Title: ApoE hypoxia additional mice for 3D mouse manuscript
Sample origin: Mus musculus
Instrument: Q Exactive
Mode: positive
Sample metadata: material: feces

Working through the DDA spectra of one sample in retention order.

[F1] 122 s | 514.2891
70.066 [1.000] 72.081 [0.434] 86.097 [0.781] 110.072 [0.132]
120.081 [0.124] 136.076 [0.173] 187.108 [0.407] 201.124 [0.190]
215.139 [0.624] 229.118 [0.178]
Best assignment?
C23H40N5O8+; most likely C23H39N5O8 as [M+H]+. No structure assigned. Likely class: Polypeptides.
Fragment ions: 70.066 C4H8N+; 72.081 C4H10N+; 86.097 C5H12N+; 110.072 C5H8N3+; 120.081 C8H10N+; 136.076 C8H10NO+; 187.108 C8H15N2O3+; 201.124 C9H17N2O3+; 215.139 C10H19N2O3+; 229.118 C10H17N2O4+

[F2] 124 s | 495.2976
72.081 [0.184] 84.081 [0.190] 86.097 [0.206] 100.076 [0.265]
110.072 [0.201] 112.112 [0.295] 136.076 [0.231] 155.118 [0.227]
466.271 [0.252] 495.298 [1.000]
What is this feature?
C28H39N4O4+; most likely C28H38N4O4 as [M+H]+. No structure assigned. Likely class: Macrolactams.
Chance of each structure for C28H38N4O4 [M+H]+: O=C1CC2NCCCNCCCCN(CCCN1)C(=O)CCc1ccc(O)c(c1)Oc1ccc2cc1 (in silico) (0.17); O=C1CC2NCCCNCCCCN(CCCN1)C(=O)C(Cc1ccc(O)cc1)c1cc2ccc1O (in silico) (0.03); none of these (0.80)
Fragment ions: 72.081 C4H10N+; 84.081 C5H10N+; 86.097 C5H12N+; 100.076 C5H10NO+; 110.072 C5H8N3+; 112.112 C7H14N+; 136.076 C8H10NO+; 155.118 C8H15N2O+; 466.271 C27H36N3O4+ (CH3N lost); 495.298 C28H39N4O4+ precursor

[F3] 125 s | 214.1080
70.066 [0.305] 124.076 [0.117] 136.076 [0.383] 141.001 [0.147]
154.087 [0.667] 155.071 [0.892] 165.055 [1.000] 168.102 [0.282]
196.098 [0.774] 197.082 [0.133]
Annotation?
The ion is C10H16NO4+.
Fragment ions: 70.066 C4H8N+; 124.076 C7H10NO+ (C3H6O3 lost); 136.076 C8H10NO+ (C2H6O3 lost); 154.087 C8H12NO2+ (C2H4O2 lost); 155.071 C8H11O3+ (C2H5NO lost); 165.055 C9H9O3+ (CH7NO lost); 168.102 C9H14NO2+ (CH2O2 lost); 196.098 C10H14NO3+ (H2O lost); 197.082 C10H13O4+ (NH3 lost)
